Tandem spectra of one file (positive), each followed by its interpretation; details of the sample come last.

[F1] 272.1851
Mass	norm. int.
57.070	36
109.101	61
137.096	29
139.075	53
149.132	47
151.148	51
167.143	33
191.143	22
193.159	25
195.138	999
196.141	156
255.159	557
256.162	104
Likely formula C14H22O4 ([M+NH4]+, ion C14H26NO4+). Estimated probability 0.99. tR 4.1 min.
Annotated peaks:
- 255.159 C14H23O4+ loss of NH3
- 195.138 C12H19O2+ loss of C2H7NO2
- 151.148 C11H19+
- 149.132 C11H17+
- 139.075 C8H11O2+
- 109.101 C8H13+
Ranked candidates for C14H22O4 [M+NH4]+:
- CCC1(C(C)C)OC(=O)C(=C(C)OC(C)=O)C1C 0.17
- CC(C)(C)CC(C)(C)C1=CC(=O)OC1CC(=O)O 0.06
- CCC1(CC)OC(=O)C(=C(C)OC(C)=O)C1(C)C 0.05
- not listed 0.72

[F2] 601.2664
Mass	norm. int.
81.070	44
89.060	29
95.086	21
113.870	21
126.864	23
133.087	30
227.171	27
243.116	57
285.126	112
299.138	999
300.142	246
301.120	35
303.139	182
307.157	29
Ion formula C33H37N4O7+; adduct and structure open. Likely class: Tetrapyrroles and derivatives. Estimated probability 0.95. tR 4.2 min.
Annotated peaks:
- 303.139 C21H19O2+
- 299.138 C17H19N2O3+
- 285.126 C21H17O+
- 243.116 C19H15+
- 81.070 C6H9+

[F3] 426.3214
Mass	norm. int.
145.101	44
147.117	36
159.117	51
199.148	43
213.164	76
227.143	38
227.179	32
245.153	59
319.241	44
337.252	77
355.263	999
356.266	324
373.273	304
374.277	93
C24H40O5, seen as [M+NH4]+. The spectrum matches cholic acid, CC(CCC(=O)O)C1CCC2C3C(O)CC4CC(O)CCC4(C)C3CC(O)C12C (MSI level 2). (Lipids and lipid-like molecules / Steroids and steroid derivatives). tR 4.3 min.
Annotated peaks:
- 373.273 C24H37O3+ loss of 2 H2O + NH3
- 355.263 C24H35O2+ loss of H9NO3
- 337.252 C24H33O+ loss of H11NO4
- 227.179 C17H23+
- 227.143 C16H19O+
- 213.164 C16H21+
- 199.148 C15H19+
- 159.117 C12H15+
- 147.117 C11H15+
- 145.101 C11H13+

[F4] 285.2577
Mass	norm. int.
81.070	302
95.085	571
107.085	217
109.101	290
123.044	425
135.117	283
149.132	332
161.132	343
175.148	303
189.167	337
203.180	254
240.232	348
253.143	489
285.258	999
Ion formula C21H33+; adduct and structure open. Estimated probability 0.91. tR 4.1 min.
Annotated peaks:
- 285.258 C21H33+ (precursor)
- 203.180 C15H23+ loss of C6H10
- 175.148 C13H19+
- 161.132 C12H17+
- 149.132 C11H17+
- 135.117 C10H15+
- 109.101 C8H13+
- 107.085 C8H11+
- 95.085 C7H11+
- 81.070 C6H9+

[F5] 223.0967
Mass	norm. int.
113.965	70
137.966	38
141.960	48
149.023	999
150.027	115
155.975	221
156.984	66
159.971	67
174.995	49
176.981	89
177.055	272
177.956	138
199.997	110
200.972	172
[M+H]+ of C12H14O4: Diethyl phthalate, CCOC(=O)c1ccccc1C(=O)OCC. Likely class: Benzene and substituted derivatives. Estimated probability 0.93. tR 4.2 min.
Annotated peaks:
- 177.055 C10H9O3+ loss of C2H6O
- 149.023 C8H5O3+ loss of C4H10O
Ranked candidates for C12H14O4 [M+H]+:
- Diethyl phthalate, CCOC(=O)c1ccccc1C(=O)OCC 0.93
- not listed 0.07

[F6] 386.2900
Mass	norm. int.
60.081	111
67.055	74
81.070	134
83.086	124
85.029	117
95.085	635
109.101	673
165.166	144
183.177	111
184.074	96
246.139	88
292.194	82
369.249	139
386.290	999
Ion formula C21H40NO5+; adduct and structure open. Estimated probability 0.95. tR 4.2 min.
Annotated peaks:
- 386.290 C21H40NO5+ (precursor)
- 109.101 C8H13+
- 95.085 C7H11+
- 85.029 C4H5O2+
- 83.086 C6H11+
- 81.070 C6H9+
- 67.055 C5H7+
- 60.081 C3H10N+

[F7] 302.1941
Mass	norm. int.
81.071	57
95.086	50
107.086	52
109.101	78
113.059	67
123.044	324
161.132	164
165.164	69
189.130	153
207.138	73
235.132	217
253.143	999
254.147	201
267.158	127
Likely formula C15H24O5 ([M+NH4]+, ion C15H28NO5+). Estimated probability 0.96. tR 4.2 min.
Annotated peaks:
- 267.158 C15H23O4+ loss of H2O + NH3
- 253.143 C14H21O4+ loss of CH7NO
- 235.132 C14H19O3+ loss of CH9NO2
- 207.138 C13H19O2+ loss of C2H9NO3
- 165.164 C12H21+
- 161.132 C12H17+
- 123.044 C7H7O2+
- 113.059 C6H9O2+
- 109.101 C8H13+
- 107.086 C8H11+
- 95.086 C7H11+
- 81.071 C6H9+

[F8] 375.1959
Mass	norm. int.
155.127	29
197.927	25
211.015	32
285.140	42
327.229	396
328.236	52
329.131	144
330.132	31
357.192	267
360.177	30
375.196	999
Unassigned. tR 4.1 min.

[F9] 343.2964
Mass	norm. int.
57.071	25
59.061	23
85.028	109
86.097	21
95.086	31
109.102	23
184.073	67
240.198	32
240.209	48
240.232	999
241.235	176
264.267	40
[M]+ of C19H39N2O3: Lauramidopropyl betaine, CCCCCCCCCCCC(=O)NCCC[N+](C)(C)CC(=O)[O-], or an isomer much like it. Likely class: Carboxylic acids and derivatives. Estimated probability 0.96. tR 4.2 min.
Annotated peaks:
- 240.232 C15H30NO+
- 85.028 C4H5O2+
Ranked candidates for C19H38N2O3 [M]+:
- Lauramidopropyl betaine, CCCCCCCCCCCC(=O)NCCC[N+](C)(C)CC(=O)[O-] 0.96
- not listed 0.04

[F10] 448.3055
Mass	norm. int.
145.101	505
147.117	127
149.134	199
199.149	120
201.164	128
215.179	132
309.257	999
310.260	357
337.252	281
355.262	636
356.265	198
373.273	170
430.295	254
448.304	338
Likely formula C26H41NO5 ([M+H]+, ion C26H42NO5+). Likely class: Steroids and steroid derivatives. Estimated probability 0.94. tR 4.1 min.
Annotated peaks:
- 448.304 C26H42NO5+ (precursor)
- 430.295 C26H40NO4+ loss of H2O
- 373.273 C24H37O3+ loss of C2H5NO2
- 355.262 C24H35O2+ loss of C2H7NO3
- 337.252 C24H33O+
- 309.257 C23H33+
- 215.179 C16H23+
- 201.164 C15H21+
- 199.149 C15H19+
- 147.117 C11H15+
- 145.101 C11H13+
Ranked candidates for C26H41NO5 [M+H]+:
- CC(CCC(=O)NCC(=O)O)C1CCC2C3CCC4CC(O)CCC4(C)C3CC(=O)C12C (in silico) 0.12
- not listed 0.88

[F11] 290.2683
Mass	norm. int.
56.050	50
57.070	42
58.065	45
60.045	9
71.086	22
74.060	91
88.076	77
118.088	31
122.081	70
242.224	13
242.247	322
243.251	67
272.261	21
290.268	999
Likely formula C16H35NO3 ([M+H]+, ion C16H36NO3+). Likely class: Organonitrogen compounds. Estimated probability 0.90. tR 4.2 min.
Annotated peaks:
- 290.268 C16H36NO3+ (precursor)
- 242.247 C15H32NO+ loss of CH4O2
- 122.081 C4H12NO3+
- 88.076 C4H10NO+
- 74.060 C3H8NO+
- 71.086 C5H11+
- 58.065 C3H8N+
- 57.070 C4H9+
- 56.050 C3H6N+
Ranked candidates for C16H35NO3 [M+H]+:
- N,N-bis(2-hydroxyethyl)dodecan-1-amine oxide, CCCCCCCCCCCC[N+]([O-])(CCO)CCO 0.49
- not listed 0.51

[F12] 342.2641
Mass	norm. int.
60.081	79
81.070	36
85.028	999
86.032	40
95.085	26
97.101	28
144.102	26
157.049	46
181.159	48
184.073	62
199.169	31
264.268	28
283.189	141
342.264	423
[M+H]+ of CAR 12:1, C19H35NO4 (rule-based lipid annotation). tR 4.1 min.
Annotated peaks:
- 342.264 C19H36NO4+ (precursor)
- 283.189 C16H27O4+ loss of C3H9N
- 181.159 C12H21O+
- 157.049 C7H9O4+
- 85.028 C4H5O2+
- 60.081 C3H10N+

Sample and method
Organism: Homo sapiens
Instrument: Q Exactive
Preparation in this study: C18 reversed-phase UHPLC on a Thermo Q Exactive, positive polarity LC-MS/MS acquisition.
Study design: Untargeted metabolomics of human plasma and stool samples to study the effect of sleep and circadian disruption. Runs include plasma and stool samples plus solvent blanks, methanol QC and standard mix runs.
Method: C18 RP-UHPLC, positive mode, Q Exactive
Material: blood plasma
Study: ONR HumanStudy
